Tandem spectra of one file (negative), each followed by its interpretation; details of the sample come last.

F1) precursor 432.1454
    136.0039 = 19
    163.9992 = 17
    165.0067 = 32
    240.0675 = 19 = C14H10NO3-
    268.0617 = 100 = C15H10NO4-
    269.0689 = 32 = C15H11NO4-•
    341.0906 = 21 = C18H15NO6-•
    372.1242 = 53 = C23H18NO4-
    400.1202 = 21 = C24H18NO5-
    432.1447 = 70 = precursor
Result: The ion is C25H22NO6-. Collision energy 27.5.

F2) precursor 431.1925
    59.0139 = 47 = C2H3O2-
    71.0139 = 19 = C3H3O2-
    89.0245 = 18 = C3H5O3-
    99.0453 = 25 = C5H7O2-
    101.0245 = 11 = C4H5O3-
    207.1392 = 32 = C13H19O2-
    251.1290 = 100 = C14H19O4-
    252.1321 = 8
    269.0459 = 9
    431.1915 = 26 = precursor
Result: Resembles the [M-H]- spectrum of 12:4+3O fatty acyl hexoside (O=C(O)CC1CCC(=O)C1CC=CCCOC1OC(CO)C(O)C(O)C1O, m/z 387.1661); the precursor differs by +C2H4O. (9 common, 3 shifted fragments) Formula C20H32O10, [M-H]-. The formula is firmer than the structure. Collision energy 27.5.

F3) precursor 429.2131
    59.0139 = 100 = C2H3O2-
    71.0138 = 6 = C3H3O2-
    73.0295 = 13 = C3H5O2-
    83.0139 = 3
    89.0245 = 2
    101.0244 = 7 = C4H5O3-
    136.9883 = 2
    163.1133 = 3
    207.1028 = 8 = C12H15O3-
    387.1665 = 4 = C18H27O9-
Result: Ion C21H33O9-, likely [M-H]- of C21H34O9; structure open. Collision energy 27.5.

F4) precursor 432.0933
    82.0300 = 26 = C4H4NO-
    110.0249 = 51 = C5H4NO2-
    124.0406 = 29 = C6H6NO2-
    135.0453 = 18 = C8H7O2-
    152.0355 = 100 = C7H6NO3-
    154.0146 = 24 = C6H4NO4-
    161.0246 = 58 = C9H5O3-
    208.0616 = 16 = C10H10NO4-
    220.0252 = 23 = C10H6NO5-
    432.0976 = 26 = precursor
Result: C20H18NO10- fits the precursor and fragments; [M-H]- of C20H19NO10. Structure not assigned. Collision energy 27.5.

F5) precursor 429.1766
    59.0139 = 100 = C2H3O2-
    71.0139 = 39 = C3H3O2-
    85.0295 = 9 = C4H5O2-
    89.0246 = 46 = C3H5O3-
    101.0246 = 24 = C4H5O3-
    113.0247 = 18 = C5H5O3-
    119.0351 = 18 = C4H7O4-
    161.1337 = 15
    205.1235 = 39 = C13H17O2-
    249.1132 = 47 = C14H17O4-
Result: Level 3: related to the [M-H]- ion of 12:4+3O fatty acyl hexoside, O=C(O)CC1CCC(=O)C1CC=CCCOC1OC(CO)C(O)C(O)C1O, with +C2H2O (+42.0106 Da). 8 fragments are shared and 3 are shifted. That gives C20H30O10 ([M-H]-). Reads as an acetyl group added. The scaffold is a hypothesis. Collision energy 27.5.

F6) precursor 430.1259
    111.0089 = 70 = C5H3O3-
    135.0455 = 25 = C8H7O2-
    139.0039 = 100
    140.0123 = 11 = C6H4O4-•
    161.0246 = 14 = C9H5O3-
    250.0832 = 10 = C11H12N3O4-
    301.0356 = 77 = C15H9O7-
    302.0421 = 15 = C13H8N3O6-
    412.1150 = 14 = C20H18N3O7-
    430.1261 = 18 = precursor
Result: Ion C20H20N3O8-, likely [M-H]- of C20H21N3O8; structure open. Collision energy 27.5.

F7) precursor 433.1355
    71.0139 = 51 = C3H3O2-
    101.0245 = 26 = C4H5O3-
    113.0246 = 24 = C5H5O3-
    123.0089 = 44
    124.0167 = 100 = C6H4O3-•
    138.0324 = 23 = C7H6O3-•
    139.0403 = 73 = C7H7O3-
    161.0457 = 49 = C6H9O5-
    301.0929 = 41 = C13H17O8-
    433.1373 = 86 = precursor
Result: The ion is C18H25O12-. Class: Organooxygen compounds. Collision energy 27.5.

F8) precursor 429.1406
    61.9884 = 8
    134.0375 = 47 = C8H6O2-•
    135.0401 = 2
    137.0247 = 5 = C7H5O3-
    149.0609 = 15 = C9H9O2-
    178.0273 = 30 = C9H6O4-•
    193.0507 = 100 = C10H9O4-
    194.0540 = 6
    429.1397 = 2 = precursor
Result: Ion C19H25O11-, likely [M-H]- of C19H26O11; structure open. Collision energy 27.5.
Ranked candidates for C19H26O11 [M-H]-: 0.04 Regaloside F, COc1cc(C=CC(=O)OCC(O)COC2OC(CO)C(O)C(O)C2O)ccc1O; 0.04 COc1cc(C=CC(=O)O)ccc1OC(CO)COC1OC(CO)C(O)C(O)C1O (in silico); 0.03 COc1ccc(C=CC(=O)OCC(O)COC2OC(CO)C(O)C(O)C2O)cc1O (in silico); 0.89 none of these

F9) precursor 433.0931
    155.0505 = 29 = C11H7O-
    201.0561 = 22 = C12H9O3-
    209.0607 = 21 = C14H9O2-
    237.0560 = 32 = C15H9O3-
    265.0505 = 52 = C16H9O4-
    269.0452 = 28 = C15H9O5-
    299.1079 = 22 = C21H15O2-
    309.0406 = 100 = C17H9O6-
    343.0970 = 23 = C22H15O4-
    433.0911 = 27 = precursor
Result: Best ion formula, uncertain: C24H17O8-. Collision energy 27.5.

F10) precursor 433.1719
    59.0139 = 100 = C2H3O2-
    61.9883 = 4
    71.0138 = 5 = C3H3O2-
    85.0295 = 3 = C4H5O2-
    101.0245 = 4 = C4H5O3-
    119.0503 = 4
    151.0405 = 6
    181.0509 = 5 = C9H9O4-
    197.0456 = 6
    211.0977 = 7 = C11H15O4-
Result: Level 3: related to the [M+CH3COO]- ion of 2-[(4-hydroxy-3,5-dimethoxyphenyl)methoxy]-6-(hydroxymethyl)oxane-3,4,5-triol, COc1cc(COC2OC(CO)C(O)C(O)C2O)cc(OC)c1O, with +C2H4 (+28.0313 Da). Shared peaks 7, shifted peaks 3. That gives C17H26O9 ([M+CH3COO]-). The link is tentative. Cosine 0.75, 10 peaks. Collision energy 27.5.

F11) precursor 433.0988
    123.0089 = 6
    124.0168 = 28 = C6H4O3-•
    125.0247 = 22 = C6H5O3-
    149.9960 = 41
    168.0065 = 100 = C7H4O5-•
    169.0122 = 5
    301.0568 = 3
    433.0988 = 99 = precursor
Result: Best ion formula, uncertain: C17H21O13-. Collision energy 27.5.

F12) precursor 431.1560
    59.0139 = 100 = C2H3O2-
    71.0139 = 60 = C3H3O2-
    89.0245 = 70 = C3H5O3-
    99.0089 = 75 = C4H3O3-
    101.0246 = 31 = C4H5O3-
    113.0246 = 43 = C5H5O3-
    119.0504 = 28 = C8H7O-
    149.0457 = 33 = C5H9O5-
    191.0563 = 32 = C7H11O6-
    431.1575 = 83 = precursor
Result: osmanthuside H, OCC1(O)COC(OCC2OC(OCCc3ccc(O)cc3)C(O)C(O)C2O)C1O or a close isomer (C19H28O11, [M-H]-). Class: Phenols. Collision energy 27.5.
Ranked candidates for C19H28O11 [M-H]-: 0.37 osmanthuside H, OCC1(O)COC(OCC2OC(OCCc3ccc(O)cc3)C(O)C(O)C2O)C1O; 0.63 none of these

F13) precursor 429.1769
    59.0139 = 100 = C2H3O2-
    71.0138 = 7 = C3H3O2-
    73.0295 = 16 = C3H5O2-
    101.0245 = 9 = C4H5O3-
    117.0348 = 7 = C8H5O-
    135.0454 = 8 = C8H7O2-
    136.9882 = 10
    207.1028 = 11 = C12H15O3-
    387.1664 = 6 = C18H27O9-
    429.1763 = 53 = precursor
Result: Ion C20H29O10-, likely [M-H]- of C20H30O10; structure open. Collision energy 27.5.
Ranked candidates for C20H30O10 [M-H]-: 0.15 CC(=O)OCC1OC(OCCC=CCC2C(=O)CCC2CC(=O)O)C(O)C(O)C1O (in silico); 0.85 none of these

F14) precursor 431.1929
    59.0139 = 68 = C2H3O2-
    71.0139 = 25 = C3H3O2-
    89.0245 = 23 = C3H5O3-
    99.0453 = 18 = C5H7O2-
    101.0246 = 13 = C4H5O3-
    113.0247 = 10 = C5H5O3-
    119.0505 = 14 = C8H7O-
    135.0455 = 30 = C8H7O2-
    207.1393 = 20 = C13H19O2-
    251.1292 = 100 = C14H19O4-
Result: Ion C20H31O10-, likely [M-H]- of C20H32O10; structure open. Collision energy 27.5.

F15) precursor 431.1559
    59.0139 = 100 = C2H3O2-
    71.0139 = 56 = C3H3O2-
    89.0245 = 60 = C3H5O3-
    99.0089 = 67 = C4H3O3-
    101.0246 = 26 = C4H5O3-
    113.0246 = 38 = C5H5O3-
    119.0503 = 30 = C8H7O-
    149.0458 = 30 = C5H9O5-
    191.0564 = 24 = C7H11O6-
    431.1608 = 64 = precursor
Result: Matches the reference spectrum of Darendoside A. Formula C19H28O11, ion [M-H]-, structure OCC1OC(OCCc2ccc(O)cc2)C(OC2OCC(O)(CO)C2O)C(O)C1O. Could also be osmanthuside H (OCC1(O)COC(OCC2OC(OCCc3ccc(O)cc3)C(O)C(O)C2O)C1O). Collision energy 27.5.

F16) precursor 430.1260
    59.0138 = 12 = C2H3O2-
    111.0089 = 81 = C5H3O3-
    135.0453 = 25 = C8H7O2-
    139.0039 = 100
    140.0124 = 12 = C6H4O4-•
    161.0247 = 17 = C9H5O3-
    301.0355 = 90 = C15H9O7-
    302.0414 = 19
    412.1156 = 16 = C20H18N3O7-
    430.1241 = 18 = precursor
Result: Ion C20H20N3O8-, likely [M-H]- of C20H21N3O8; structure open. Collision energy 27.5.

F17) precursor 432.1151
    59.0139 = 45 = C2H3O2-
    61.9884 = 100
    71.0138 = 8 = C3H3O2-
    73.0295 = 10 = C3H5O2-
    101.0245 = 9 = C4H5O3-
    119.0504 = 7 = C8H7O-
    211.1340 = 5 = C12H19O3-
    229.1451 = 9
    373.1859 = 4
    391.1969 = 9
Result: The ion is best explained as C17H22NO12-. Collision energy 27.5.

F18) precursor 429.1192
    59.0139 = 18 = C2H3O2-
    71.0139 = 15 = C3H3O2-
    85.0296 = 28 = C4H5O2-
    95.0140 = 10 = C5H3O2-
    99.0089 = 11 = C4H3O3-
    113.0246 = 57 = C5H5O3-
    175.0251 = 15 = C6H7O6-
    211.0767 = 33 = C14H11O2-
    253.0509 = 12 = C15H9O4-
    253.0871 = 100 = C16H13O3-
Result: Ion C22H21O9-, likely [M-H]- of C22H22O9; structure open. Collision energy 27.5.

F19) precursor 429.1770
    59.0139 = 100 = C2H3O2-
    71.0139 = 43 = C3H3O2-
    89.0246 = 55 = C3H5O3-
    101.0246 = 24 = C4H5O3-
    119.0352 = 23 = C4H7O4-
    133.0297 = 38 = C8H5O2-
    161.1338 = 20 = C12H17-
    205.1234 = 58 = C13H17O2-
    249.1134 = 63 = C14H17O4-
    429.1764 = 19 = precursor
Result: Ion C20H29O10-, likely [M-H]- of C20H30O10; structure open. Collision energy 27.5.
Ranked candidates for C20H30O10 [M-H]-: 0.40 CC(C=CC(=O)O)=CC=CCC(OC1OC(CO)C(O)C(O)C1O)C(C)CC(=O)O; 0.60 none of these

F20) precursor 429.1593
    96.9602 = 100 = HO4S-
    117.0348 = 10 = C8H5O-
    119.0506 = 5 = C8H7O-
    125.0011 = 4
    133.0296 = 8 = C8H5O2-
    135.0454 = 13 = C8H7O2-
    287.2021 = 32 = C19H27O2-
    331.1917 = 30 = C20H27O4-
    349.2022 = 17 = C20H29O5-
    411.1540 = 4
Result: The ion is C20H29O8S-. Collision energy 27.5.

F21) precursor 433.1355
    59.0139 = 13 = C2H3O2-
    71.0138 = 9 = C3H3O2-
    91.0191 = 9
    101.0245 = 7 = C4H5O3-
    108.0218 = 10 = C6H4O2-•
    123.0454 = 34 = C7H7O2-
    152.0115 = 7
    167.0351 = 100 = C8H7O4-
    209.0457 = 12 = C10H9O5-
    433.1354 = 67 = precursor
Result: The ion is C18H25O12-. Collision energy 27.5.

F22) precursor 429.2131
    59.0139 = 100 = C2H3O2-
    71.0139 = 7 = C3H3O2-
    85.0298 = 2
    89.0245 = 4 = C3H5O3-
    101.0246 = 4 = C4H5O3-
    113.0247 = 6 = C5H5O3-
    119.0354 = 2
    167.0355 = 4
    209.0454 = 3
    369.1916 = 3
Result: Ion C21H33O9-, likely [M-H]- of C21H34O9; structure open. Collision energy 27.5.

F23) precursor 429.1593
    96.9602 = 100 = HO4S-
    117.0348 = 10 = C8H5O-
    119.0506 = 5 = C8H7O-
    125.0011 = 4
    133.0296 = 8 = C8H5O2-
    135.0454 = 13 = C8H7O2-
    287.2021 = 32 = C19H27O2-
    331.1917 = 30 = C20H27O4-
    349.2022 = 17 = C20H29O5-
    411.1540 = 4
Result: The ion is C20H29O8S-. Collision energy 27.5.

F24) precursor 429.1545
    61.9883 = 6
    72.0092 = 9 = C2H2NO2-
    74.0248 = 18 = C2H4NO2- glycinate
    116.0507 = 56 = C8H6N- (*c1c[nH]c2ccccc12)
    130.0664 = 16 = C9H8N- (*Cc1c[nH]c2ccccc12)
    142.0663 = 14 = C10H8N-
    159.0926 = 11 = C10H11N2- (*C(N)Cc1c[nH]c2ccccc12)
    203.0827 = 100 = C11H11N2O2-
    225.0647 = 71 = C11H10N2NaO2-
    429.1543 = 25 = precursor
Result: [2M+Na-2H]- of Tryptophan (C11H12N2O2); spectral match. NC(Cc1c[nH]c2ccccc12)C(=O)O. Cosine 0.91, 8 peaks. Collision energy 27.5.

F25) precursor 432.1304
    75.0087 = 27 = C2H3O3-
    81.0346 = 49 = C5H5O-
    82.0298 = 55 = C4H4NO-
    83.0139 = 33 = C4H3O2-
    124.0406 = 59 = C6H6NO2-
    131.0505 = 58 = C9H7O-
    171.0454 = 48 = C11H7O2-
    182.0455 = 31 = C8H8NO4-
    247.0609 = 43 = C13H11O5-
    357.0975 = 100 = C19H17O7-
Result: Ion C21H22NO9-; neutral C21H23NO9, RDBE 11; structure open. Collision energy 27.5.

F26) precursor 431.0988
    59.0138 = 11 = C2H3O2-
    71.0139 = 9 = C3H3O2-
    85.0296 = 20 = C4H5O2-
    99.0089 = 8 = C4H3O3-
    113.0246 = 38 = C5H5O3-
    151.0038 = 9
    175.0249 = 9 = C6H7O6-
    213.0559 = 9 = C13H9O3-
    255.0664 = 100 = C15H11O4-
    256.0700 = 8
Result: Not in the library, but it fragments like 3,4,5-trihydroxy-6-(5-hydroxy-4-oxo-2-phenylchromen-7-yl)oxyoxane-2-carboxylic acid (O=C(O)C1OC(Oc2cc(O)c3c(=O)cc(-c4ccccc4)oc3c2)C(O)C(O)C1O) offset by +2.0157 = +H2. (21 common, 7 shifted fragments) Likely C21H20O10, observed as [M-H]-. The scaffold is a hypothesis. Collision energy 27.5.

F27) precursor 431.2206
    78.9591 = 60 = O3P-
    96.9697 = 8 = H2O4P-
    152.9960 = 100 = C3H6O5P-
    171.0067 = 5 = C3H8O6P-
    431.2203 = 4 = precursor
Result: [M-H]- of LPA 18:3, C21H37O7P. Collision energy 27.5.

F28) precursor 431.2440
    87.0452 = 100 = C4H7O2-
    115.0402 = 12 = C5H7O3-
    333.2084 = 2
Result: Ion C25H35O6-, likely [M-H]- of C25H36O6; structure open. Collision energy 27.5.
Ranked candidates for C25H36O6 [M-H]-: 0.20 hydrocortisone butyrate, CCCC(=O)OC1(C(=O)CO)CCC2C3CCC4=CC(=O)CCC4(C)C3C(O)CC21C; 0.03 COC(=O)C1=CC(OC(=O)C(C)C)C2C(C)(C)CCCC2(C)C1CCC1=CCOC1=O (in silico); 0.77 none of these

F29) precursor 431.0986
    59.0139 = 19 = C2H3O2-
    71.0139 = 14 = C3H3O2-
    85.0295 = 19 = C4H5O2-
    113.0246 = 30 = C5H5O3-
    169.0664 = 21 = C12H9O-
    193.0662 = 34 = C14H9O-
    211.0765 = 100 = C14H11O2-
    237.0559 = 100 = C15H9O3-
    255.0665 = 86 = C15H11O4-
    431.0970 = 30 = precursor
Result: Ion C21H19O10-, likely [M-H]- of C21H20O10; structure open. Collision energy 27.5.

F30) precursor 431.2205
    78.9591 = 57 = O3P-
    96.9697 = 6 = H2O4P-
    152.9960 = 100 = C3H6O5P-
    171.0067 = 5 = C3H8O6P-
    431.2206 = 5 = precursor
Result: [M-H]- of LPA 18:3, C21H37O7P. Collision energy 27.5.

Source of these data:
Species named by the depositors: Scutellaria barbata
Mass spectrometer: Q Exactive
Title: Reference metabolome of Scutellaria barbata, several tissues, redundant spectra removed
